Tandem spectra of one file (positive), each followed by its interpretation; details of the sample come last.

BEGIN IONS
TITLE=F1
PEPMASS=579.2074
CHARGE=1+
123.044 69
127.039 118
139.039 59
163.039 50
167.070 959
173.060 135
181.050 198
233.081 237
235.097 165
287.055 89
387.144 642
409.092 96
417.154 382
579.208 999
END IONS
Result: Ion formula C28H35O13+; adduct and structure open. Class: Lignan glycosides. tR 4.1 min.
Peak formulas, by exact mass: 123.044 C7H7O2+ | 139.039 C7H7O3+ | 163.039 C9H7O3+ | 167.070 C9H11O3+ | 173.060 C11H9O2+ | 181.050 C9H9O4+ | 233.081 C13H13O4+ | 235.097 C13H15O4+ | 287.055 C15H11O6+ | 387.144 C21H23O7+ | 417.154 C22H25O8+ | 579.208 C28H35O13+ precursor
Chance of each structure for C28H36O14 [M+H-H2O]+: COc1cc(C2OCC3(OC4OC(CO)C(O)C(O)C4O)C(c4cc(OC)c(O)c(OC)c4)OCC23)cc(OC)c1O (0.15) | none of these (0.85)

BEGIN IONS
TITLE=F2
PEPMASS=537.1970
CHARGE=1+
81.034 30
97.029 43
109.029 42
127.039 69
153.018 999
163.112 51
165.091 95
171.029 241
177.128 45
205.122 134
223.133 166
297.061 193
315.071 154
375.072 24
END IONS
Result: Ion formula C26H33O12+; adduct and structure open. tR 4.1 min.
Peak formulas, by exact mass: 97.029 C5H5O2+ | 109.029 C6H5O2+ | 153.018 C7H5O4+ | 163.112 C11H15O+ | 165.091 C10H13O2+ | 171.029 C7H7O5+ | 177.128 C12H17O+ | 205.122 C13H17O2+ | 223.133 C13H19O3+ | 297.061 C13H13O8+ | 315.071 C13H15O9+
Chance of each structure for C26H34O13 [M+H-H2O]+: CC(C=CC1(O)C2(C)COC1(C)CC(=O)C2)OC1OC(COC(=O)c2cc(O)c(O)c(O)c2)C(O)C(O)C1O (0.13) | none of these (0.87)

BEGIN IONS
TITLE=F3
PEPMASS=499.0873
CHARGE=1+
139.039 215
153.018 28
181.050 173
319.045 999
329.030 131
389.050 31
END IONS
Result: Likely formula C24H18O12 ([M+H]+, ion C24H19O12+). tR 4.2 min.
Peak formulas, by exact mass: 139.039 C7H7O3+ | 181.050 C9H9O4+ | 319.045 C15H11O8+ | 329.030 C16H9O8+

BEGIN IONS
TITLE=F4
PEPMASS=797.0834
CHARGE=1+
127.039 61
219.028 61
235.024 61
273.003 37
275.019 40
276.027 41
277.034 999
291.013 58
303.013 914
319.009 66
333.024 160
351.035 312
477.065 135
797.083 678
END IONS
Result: Ion formula C35H25O22+; adduct and structure open. Class: Tannins. tR 4.4 min.
Peak formulas, by exact mass: 219.028 C11H7O5+ | 235.024 C11H7O6+ | 275.019 C13H7O7+ | 277.034 C13H9O7+ | 291.013 C13H7O8+ | 333.024 C15H9O9+ | 351.035 C15H11O10+ | 477.065 C21H17O13+ | 797.083 C35H25O22+ precursor

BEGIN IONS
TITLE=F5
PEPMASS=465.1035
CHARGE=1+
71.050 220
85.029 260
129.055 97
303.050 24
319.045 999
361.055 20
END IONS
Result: Ion formula C21H21O12+; adduct and structure open. Class: Flavonoids. Possibly formed in the source. tR 4.5 min.
Peak formulas, by exact mass: 71.050 C4H7O+ | 85.029 C4H5O2+ | 129.055 C6H9O3+ | 319.045 C15H11O8+

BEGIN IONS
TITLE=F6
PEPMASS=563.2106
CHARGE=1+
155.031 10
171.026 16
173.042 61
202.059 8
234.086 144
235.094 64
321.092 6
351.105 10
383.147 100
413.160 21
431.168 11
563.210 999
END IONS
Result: Likely formula C26H36O12 ([M+Na]+, ion C26H36NaO12+). Class: Lignan glycosides. tR 4.5 min.
Peak formulas, by exact mass: 155.031 C5H8NaO4+ | 171.026 C5H8NaO5+ | 173.042 C5H10NaO5+ | 234.086 C11H15NaO4+• | 235.094 C11H16NaO4+ | 351.105 C15H20NaO8+ | 383.147 C20H24NaO6+ | 413.160 C23H25O7+ | 431.168 C21H28NaO8+ | 563.210 C26H36NaO12+ precursor
Chance of each structure for C26H36O12 [M+Na]+: COc1cc(C(OC2OCC(O)C(O)C2O)C(CO)Oc2c(OC)cc(CCCO)cc2OC)ccc1O (in silico) (0.15) | none of these (0.85)

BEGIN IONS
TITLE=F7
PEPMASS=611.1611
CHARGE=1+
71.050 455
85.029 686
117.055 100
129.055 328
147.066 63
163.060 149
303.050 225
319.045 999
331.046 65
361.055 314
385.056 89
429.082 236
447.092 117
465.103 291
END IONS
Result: Ion formula C27H31O16+; adduct and structure open. Class: Flavonoids. tR 4.5 min.
Peak formulas, by exact mass: 71.050 C4H7O+ | 85.029 C4H5O2+ | 117.055 C5H9O3+ | 129.055 C6H9O3+ | 147.066 C6H11O4+ | 163.060 C6H11O5+ | 303.050 C15H11O7+ | 319.045 C15H11O8+ | 331.046 C16H11O8+ | 361.055 C17H13O9+ | 385.056 C19H13O9+ | 429.082 C21H17O10+ | 447.092 C21H19O11+ | 465.103 C21H21O12+

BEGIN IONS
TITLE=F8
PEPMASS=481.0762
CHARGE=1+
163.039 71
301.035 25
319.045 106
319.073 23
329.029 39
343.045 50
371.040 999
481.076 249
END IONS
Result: Likely formula C24H16O11 ([M+H]+, ion C24H17O11+). tR 4.5 min.
Peak formulas, by exact mass: 163.039 C9H7O3+ | 319.045 C15H11O8+ | 343.045 C17H11O8+ | 371.040 C18H11O9+ | 481.076 C24H17O11+ precursor

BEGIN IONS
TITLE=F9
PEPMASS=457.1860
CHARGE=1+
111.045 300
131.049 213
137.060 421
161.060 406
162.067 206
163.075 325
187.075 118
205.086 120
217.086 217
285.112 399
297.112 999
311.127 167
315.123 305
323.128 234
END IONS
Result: Ion formula C25H29O8+; adduct and structure open. tR 4.5 min.
Peak formulas, by exact mass: 111.045 C6H7O2+ | 131.049 C9H7O+ | 137.060 C8H9O2+ | 161.060 C10H9O2+ | 162.067 C10H10O2+• | 163.075 C10H11O2+ | 187.075 C12H11O2+ | 205.086 C12H13O3+ | 217.086 C13H13O3+ | 285.112 C17H17O4+ | 297.112 C18H17O4+ | 311.127 C19H19O4+ | 315.123 C18H19O5+ | 323.128 C20H19O4+

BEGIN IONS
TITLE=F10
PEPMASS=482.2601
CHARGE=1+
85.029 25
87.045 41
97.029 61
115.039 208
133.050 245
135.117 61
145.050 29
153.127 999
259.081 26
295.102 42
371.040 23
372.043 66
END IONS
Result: Likely formula C21H36O11 ([M+NH4]+, ion C21H40NO11+). tR 4.5 min.
Peak formulas, by exact mass: 87.045 C4H7O2+ | 97.029 C5H5O2+ | 115.039 C5H7O3+ | 133.050 C5H9O4+ | 135.117 C10H15+ | 153.127 C10H17O+ | 295.102 C11H19O9+
Chance of each structure for C21H36O11 [M+NH4]+: C=CC1(C)CCC(C(C)(C)OC2OC(COC3OCC(O)(CO)C3O)C(O)C(O)C2O)O1 (0.13) | CC1(C)C2CCC(O)(COC3OC(COC4OCC(O)(CO)C4O)C(O)C(O)C3O)C1C2 (0.04) | CC1(C)OC2(C)CCC1CC2OC1OC(COC2OCC(O)(CO)C2O)C(O)C(O)C1O (0.04) | Linalool oxide D 3-[apiosyl-(1->6)-glucoside], C=CC1(C)CCC(OC2OC(COC3OCC(O)(CO)C3O)C(O)C(O)C2O)C(C)(C)O1 (0.04) | none of these (0.75)

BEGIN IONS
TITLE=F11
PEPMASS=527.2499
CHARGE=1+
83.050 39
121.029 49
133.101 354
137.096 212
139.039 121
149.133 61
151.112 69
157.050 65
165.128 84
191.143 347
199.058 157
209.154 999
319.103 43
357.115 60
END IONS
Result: Ion formula C26H39O11+; adduct and structure open. Class: Fatty Acyls. tR 4.5 min.
Peak formulas, by exact mass: 121.029 C7H5O2+ | 133.101 C10H13+ | 137.096 C9H13O+ | 139.039 C7H7O3+ | 149.133 C11H17+ | 151.112 C10H15O+ | 157.050 C7H9O4+ | 165.128 C11H17O+ | 191.143 C13H19O+ | 209.154 C13H21O2+ | 319.103 C13H19O9+

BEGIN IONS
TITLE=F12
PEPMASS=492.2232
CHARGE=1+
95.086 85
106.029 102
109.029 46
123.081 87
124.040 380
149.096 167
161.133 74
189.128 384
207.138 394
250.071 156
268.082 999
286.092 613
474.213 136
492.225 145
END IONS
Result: Ion formula C25H34NO9+; adduct and structure open. tR 4.6 min.
Peak formulas, by exact mass: 95.086 C7H11+ | 106.029 C6H4NO+ | 109.029 C6H5O2+ | 123.081 C8H11O+ | 124.040 C6H6NO2+ | 149.096 C10H13O+ | 161.133 C12H17+ | 189.128 C13H17O+ | 207.138 C13H19O2+ | 250.071 C12H12NO5+ | 268.082 C12H14NO6+ | 286.092 C12H16NO7+ | 474.213 C25H32NO8+ (H2O lost) | 492.225 C25H34NO9+ precursor

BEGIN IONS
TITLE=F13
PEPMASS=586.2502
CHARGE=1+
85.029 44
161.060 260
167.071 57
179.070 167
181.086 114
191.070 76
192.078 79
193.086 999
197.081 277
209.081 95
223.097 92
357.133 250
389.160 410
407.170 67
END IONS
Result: Likely formula C27H36O13 ([M+NH4]+, ion C27H40NO13+). tR 4.6 min.
Peak formulas, by exact mass: 85.029 C4H5O2+ | 161.060 C10H9O2+ | 167.071 C9H11O3+ | 179.070 C10H11O3+ | 181.086 C10H13O3+ | 191.070 C11H11O3+ | 193.086 C11H13O3+ | 197.081 C10H13O4+ | 209.081 C11H13O4+ | 223.097 C12H15O4+ | 389.160 C21H25O7+ | 407.170 C21H27O8+

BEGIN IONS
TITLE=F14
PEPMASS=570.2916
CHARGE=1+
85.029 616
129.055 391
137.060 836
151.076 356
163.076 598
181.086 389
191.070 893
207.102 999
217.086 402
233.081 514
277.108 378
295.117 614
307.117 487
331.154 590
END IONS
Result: Likely formula C28H40O11 ([M+NH4]+, ion C28H44NO11+). tR 4.6 min.
Peak formulas, by exact mass: 85.029 C4H5O2+ | 129.055 C6H9O3+ | 137.060 C8H9O2+ | 151.076 C9H11O2+ | 163.076 C10H11O2+ | 181.086 C10H13O3+ | 191.070 C11H11O3+ | 207.102 C12H15O3+ | 217.086 C13H13O3+ | 233.081 C13H13O4+ | 277.108 C15H17O5+ | 295.117 C15H19O6+ | 307.117 C16H19O6+ | 331.154 C19H23O5+

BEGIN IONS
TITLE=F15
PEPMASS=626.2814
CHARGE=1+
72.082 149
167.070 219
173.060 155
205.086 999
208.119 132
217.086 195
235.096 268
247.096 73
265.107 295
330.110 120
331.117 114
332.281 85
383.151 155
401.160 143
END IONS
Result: Likely formula C30H40O13 ([M+NH4]+, ion C30H44NO13+). Class: Lignan glycosides. tR 4.6 min.
Peak formulas, by exact mass: 167.070 C9H11O3+ | 173.060 C11H9O2+ | 205.086 C12H13O3+ | 208.119 C8H18NO5+ | 217.086 C13H13O3+ | 235.096 C13H15O4+ | 247.096 C14H15O4+ | 265.107 C14H17O5+ | 330.110 C18H18O6+• | 331.117 C18H19O6+ | 332.281 C18H38NO4+ | 401.160 C22H25O7+

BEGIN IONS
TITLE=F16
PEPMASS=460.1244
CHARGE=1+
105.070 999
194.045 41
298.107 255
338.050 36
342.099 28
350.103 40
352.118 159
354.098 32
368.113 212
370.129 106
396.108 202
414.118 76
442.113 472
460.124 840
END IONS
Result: Ion formula C22H22NO10+; adduct and structure open. tR 4.7 min.
Peak formulas, by exact mass: 105.070 C8H9+ | 194.045 C9H8NO4+ | 298.107 C17H16NO4+ | 352.118 C20H18NO5+ | 368.113 C20H18NO6+ (C2H4O4 lost) | 370.129 C20H20NO6+ (C2H2O4 lost) | 396.108 C21H18NO7+ (CH2O2 + H2O lost) | 414.118 C21H20NO8+ (CH2O2 lost) | 442.113 C22H20NO9+ (H2O lost) | 460.124 C22H22NO10+ precursor

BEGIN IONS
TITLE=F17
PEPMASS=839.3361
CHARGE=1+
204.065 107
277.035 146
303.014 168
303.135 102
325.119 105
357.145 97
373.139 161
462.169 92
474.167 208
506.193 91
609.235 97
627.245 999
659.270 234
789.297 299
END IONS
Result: Likely formula C41H50N4O15 ([M+H]+, ion C41H51N4O15+). Class: Tetrapyrroles and derivatives. tR 4.7 min.
Peak formulas, by exact mass: 204.065 C11H10NO3+ | 303.135 C16H19N2O4+ | 325.119 C18H17N2O4+ | 357.145 C19H21N2O5+ | 373.139 C19H21N2O6+ | 474.167 C26H24N3O6+ | 506.193 C27H28N3O7+ | 609.235 C33H37O11+ | 789.297 C40H45N4O13+ (CH6O2 lost)
Chance of each structure for C41H50N4O15 [M+H]+: Ep-PxB-2, COC(=O)C1C(=O)c2c([nH]c(Cc3[nH]c(C=O)c(C)c3CCOC3OC(CO)C(O)C(O)C3O)c2C)C1c1[nH]c(C=C2NC(=O)C(C(O)CO)=C2C)c(C)c1CCC(=O)O (0.30) | none of these (0.70)

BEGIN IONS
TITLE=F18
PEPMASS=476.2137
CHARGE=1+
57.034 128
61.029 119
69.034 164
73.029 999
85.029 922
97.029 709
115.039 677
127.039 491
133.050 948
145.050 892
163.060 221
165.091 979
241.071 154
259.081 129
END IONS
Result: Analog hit: Glucopyranoside, 2-phenylethyl 2-O-beta-D-xylopyranosyl- | OCC1OC(OCCc2ccccc2)C(OC2OCC(O)C(O)C2O)C(O)C1O | [M+NH4]+ | delta +42.0106 | +C2H2O. (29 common, 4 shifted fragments) So [M+NH4]+ of C21H30O11. The formula is firmer than the structure. tR 4.7 min.
Peak formulas, by exact mass: 57.034 C3H5O+ | 61.029 C2H5O2+ | 69.034 C4H5O+ | 73.029 C3H5O2+ | 85.029 C4H5O2+ | 97.029 C5H5O2+ | 115.039 C5H7O3+ | 133.050 C5H9O4+ | 145.050 C6H9O4+ | 163.060 C6H11O5+ | 241.071 C11H13O6+ | 259.081 C11H15O7+

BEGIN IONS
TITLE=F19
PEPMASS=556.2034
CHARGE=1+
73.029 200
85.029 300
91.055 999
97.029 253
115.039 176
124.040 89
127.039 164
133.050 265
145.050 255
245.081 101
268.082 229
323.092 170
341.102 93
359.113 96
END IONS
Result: Ion formula C25H34NO13+; adduct and structure open. tR 4.8 min.
Peak formulas, by exact mass: 73.029 C3H5O2+ | 85.029 C4H5O2+ | 91.055 C7H7+ | 97.029 C5H5O2+ | 115.039 C5H7O3+ | 133.050 C5H9O4+ | 145.050 C6H9O4+ | 245.081 C14H13O4+ | 268.082 C12H14NO6+ | 359.113 C19H19O7+

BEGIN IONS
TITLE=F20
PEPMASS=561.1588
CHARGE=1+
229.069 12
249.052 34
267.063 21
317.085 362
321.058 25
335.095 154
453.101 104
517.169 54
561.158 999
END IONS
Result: Likely formula C25H30O13 ([M+Na]+, ion C25H30NaO13+). tR 4.8 min.
Peak formulas, by exact mass: 249.052 C14H10NaO3+ | 267.063 C14H12NaO4+ | 317.085 C11H18NaO9+ | 321.058 C13H14NaO8+ | 335.095 C11H20NaO10+ | 453.101 C18H22NaO12+ | 517.169 C24H30NaO11+ (CO2 lost) | 561.158 C25H30NaO13+ precursor
Chance of each structure for C25H30O13 [M+Na]+: O=C(OCc1ccccc1)c1c(O)cccc1OC1OC(COC2OCC(O)C(O)C2O)C(O)C(O)C1O (in silico) (0.15) | O=C(OCc1ccccc1)c1c(O)cccc1OC1OC(COC2OCC(O)(CO)C2O)C(O)C(O)C1O (0.08) | none of these (0.77)

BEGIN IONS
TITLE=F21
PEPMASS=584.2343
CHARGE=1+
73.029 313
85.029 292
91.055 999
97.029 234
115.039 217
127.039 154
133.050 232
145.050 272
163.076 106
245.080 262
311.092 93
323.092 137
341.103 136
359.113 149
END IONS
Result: Likely formula C27H34O13 ([M+NH4]+, ion C27H38NO13+). tR 4.8 min.
Peak formulas, by exact mass: 73.029 C3H5O2+ | 85.029 C4H5O2+ | 91.055 C7H7+ | 97.029 C5H5O2+ | 115.039 C5H7O3+ | 133.050 C5H9O4+ | 145.050 C6H9O4+ | 163.076 C10H11O2+ | 245.080 C14H13O4+ | 311.092 C18H15O5+ | 359.113 C19H19O7+

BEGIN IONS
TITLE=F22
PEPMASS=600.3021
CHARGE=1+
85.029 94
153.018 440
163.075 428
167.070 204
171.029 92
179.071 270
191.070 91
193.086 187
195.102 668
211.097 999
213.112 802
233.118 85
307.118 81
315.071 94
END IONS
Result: Likely formula C29H42O12 ([M+NH4]+, ion C29H46NO12+). tR 4.9 min.
Peak formulas, by exact mass: 85.029 C4H5O2+ | 153.018 C7H5O4+ | 163.075 C10H11O2+ | 167.070 C9H11O3+ | 171.029 C7H7O5+ | 179.071 C10H11O3+ | 191.070 C11H11O3+ | 193.086 C11H13O3+ | 195.102 C11H15O3+ | 211.097 C11H15O4+ | 213.112 C11H17O4+ | 233.118 C14H17O3+ | 307.118 C16H19O6+ | 315.071 C13H15O9+

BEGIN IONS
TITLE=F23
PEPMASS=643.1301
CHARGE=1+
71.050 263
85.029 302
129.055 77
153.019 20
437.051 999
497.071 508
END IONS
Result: C30H27O16+ fits the precursor and fragments; [M+H]+ of C30H26O16. Structure not assigned. tR 4.9 min.
Peak formulas, by exact mass: 71.050 C4H7O+ | 85.029 C4H5O2+ | 129.055 C6H9O3+ | 437.051 C22H13O10+ | 497.071 C24H17O12+

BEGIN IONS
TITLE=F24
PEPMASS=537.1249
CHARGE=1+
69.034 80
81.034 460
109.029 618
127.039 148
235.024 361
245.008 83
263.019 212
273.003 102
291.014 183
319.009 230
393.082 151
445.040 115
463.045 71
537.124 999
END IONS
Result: Tentative composition C24H25O14+. tR 5.0 min.
Peak formulas, by exact mass: 69.034 C4H5O+ | 81.034 C5H5O+ | 109.029 C6H5O2+ | 235.024 C11H7O6+ | 263.019 C12H7O7+ | 291.014 C13H7O8+ | 393.082 C18H17O10+ | 537.124 C24H25O14+ precursor

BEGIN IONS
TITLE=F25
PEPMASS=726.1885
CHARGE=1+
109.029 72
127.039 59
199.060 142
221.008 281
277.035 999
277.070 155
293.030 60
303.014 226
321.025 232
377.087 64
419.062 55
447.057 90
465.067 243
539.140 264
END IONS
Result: Likely formula C31H32O19 ([M+NH4]+, ion C31H36NO19+). tR 5.0 min.
Peak formulas, by exact mass: 109.029 C6H5O2+ | 199.060 C9H11O5+ | 277.035 C13H9O7+ | 277.070 C14H13O6+ | 293.030 C13H9O8+ | 321.025 C14H9O9+ | 377.087 C18H17O9+ | 419.062 C19H15O11+ | 447.057 C20H15O12+ | 465.067 C20H17O13+ | 539.140 C24H27O14+

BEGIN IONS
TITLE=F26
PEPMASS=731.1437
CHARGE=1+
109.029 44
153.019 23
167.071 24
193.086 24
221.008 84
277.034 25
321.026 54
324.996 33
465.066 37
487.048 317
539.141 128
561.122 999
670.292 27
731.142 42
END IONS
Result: Likely formula C31H32O19 ([M+Na]+, ion C31H32NaO19+). Another ion of the same compound would help confirm this. tR 5.0 min.
Peak formulas, by exact mass: 109.029 C6H5O2+ | 321.026 C14H9O9+ | 487.048 C20H16NaO13+ | 539.141 C24H27O14+ | 731.142 C31H32NaO19+ precursor

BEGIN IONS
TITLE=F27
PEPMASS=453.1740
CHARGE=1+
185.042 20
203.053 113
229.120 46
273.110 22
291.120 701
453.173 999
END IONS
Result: Likely formula C20H30O10 ([M+Na]+, ion C20H30NaO10+). tR 5.0 min.
Peak formulas, by exact mass: 203.053 C6H12NaO6+ | 229.120 C13H18NaO2+ | 291.120 C14H20NaO5+ | 453.173 C20H30NaO10+ precursor

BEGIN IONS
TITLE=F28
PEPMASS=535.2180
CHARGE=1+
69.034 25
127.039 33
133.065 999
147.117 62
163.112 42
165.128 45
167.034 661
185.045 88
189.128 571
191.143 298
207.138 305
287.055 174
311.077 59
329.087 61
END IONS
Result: Ion formula C27H35O11+; adduct and structure open. tR 5.0 min.
Peak formulas, by exact mass: 133.065 C9H9O+ | 147.117 C11H15+ | 163.112 C11H15O+ | 165.128 C11H17O+ | 167.034 C8H7O4+ | 185.045 C8H9O5+ | 189.128 C13H17O+ | 191.143 C13H19O+ | 207.138 C13H19O2+ | 287.055 C15H11O6+ | 311.077 C14H15O8+ | 329.087 C14H17O9+

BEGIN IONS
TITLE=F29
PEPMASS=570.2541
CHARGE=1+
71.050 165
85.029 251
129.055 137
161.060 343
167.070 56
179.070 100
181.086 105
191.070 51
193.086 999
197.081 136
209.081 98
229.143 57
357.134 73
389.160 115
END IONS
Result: Likely formula C27H36O12 ([M+NH4]+, ion C27H40NO12+). tR 5.1 min.
Peak formulas, by exact mass: 71.050 C4H7O+ | 85.029 C4H5O2+ | 129.055 C6H9O3+ | 161.060 C10H9O2+ | 167.070 C9H11O3+ | 179.070 C10H11O3+ | 181.086 C10H13O3+ | 191.070 C11H11O3+ | 193.086 C11H13O3+ | 197.081 C10H13O4+ | 209.081 C11H13O4+ | 229.143 C12H21O4+ | 389.160 C21H25O7+

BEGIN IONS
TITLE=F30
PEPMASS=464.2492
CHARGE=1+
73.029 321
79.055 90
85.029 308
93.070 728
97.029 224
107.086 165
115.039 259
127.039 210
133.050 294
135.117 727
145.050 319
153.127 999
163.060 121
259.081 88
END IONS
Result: Likely formula C21H34O10 ([M+NH4]+, ion C21H38NO10+). Class: Prenol lipids. tR 5.2 min.
Peak formulas, by exact mass: 73.029 C3H5O2+ | 79.055 C6H7+ | 85.029 C4H5O2+ | 93.070 C7H9+ | 97.029 C5H5O2+ | 107.086 C8H11+ | 115.039 C5H7O3+ | 133.050 C5H9O4+ | 135.117 C10H15+ | 145.050 C6H9O4+ | 153.127 C10H17O+ | 163.060 C6H11O5+ | 259.081 C11H15O7+

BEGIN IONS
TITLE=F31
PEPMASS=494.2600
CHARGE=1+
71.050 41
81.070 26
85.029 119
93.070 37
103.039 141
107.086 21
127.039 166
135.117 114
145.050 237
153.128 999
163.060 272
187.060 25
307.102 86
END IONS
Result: Likely formula C22H36O11 ([M+NH4]+, ion C22H40NO11+). tR 5.2 min.
Peak formulas, by exact mass: 71.050 C4H7O+ | 85.029 C4H5O2+ | 103.039 C4H7O3+ | 135.117 C10H15+ | 145.050 C6H9O4+ | 153.128 C10H17O+ | 163.060 C6H11O5+ | 307.102 C12H19O9+

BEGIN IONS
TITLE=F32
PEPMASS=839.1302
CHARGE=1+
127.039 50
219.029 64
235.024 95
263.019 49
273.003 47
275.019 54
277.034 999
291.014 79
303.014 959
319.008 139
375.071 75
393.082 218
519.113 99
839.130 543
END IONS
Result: Likely formula C38H30O22 ([M+H]+, ion C38H31O22+). Class: Tannins. tR 5.2 min.
Peak formulas, by exact mass: 219.029 C11H7O5+ | 235.024 C11H7O6+ | 263.019 C12H7O7+ | 275.019 C13H7O7+ | 277.034 C13H9O7+ | 291.014 C13H7O8+ | 375.071 C18H15O9+ | 393.082 C18H17O10+ | 519.113 C24H23O13+ | 839.130 C38H31O22+ precursor

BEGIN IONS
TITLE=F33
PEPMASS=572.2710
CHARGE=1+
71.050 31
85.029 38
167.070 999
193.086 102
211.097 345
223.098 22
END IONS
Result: Likely formula C27H38O12 ([M+NH4]+, ion C27H42NO12+). Class: Lignan glycosides. tR 5.2 min.
Peak formulas, by exact mass: 167.070 C9H11O3+ | 193.086 C11H13O3+ | 211.097 C11H15O4+

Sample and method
Sample origin: Carpinus betulus
Instrument: Orbitrap Fusion
Setting: botanical garden, adult live plants
Material: leaf
Title: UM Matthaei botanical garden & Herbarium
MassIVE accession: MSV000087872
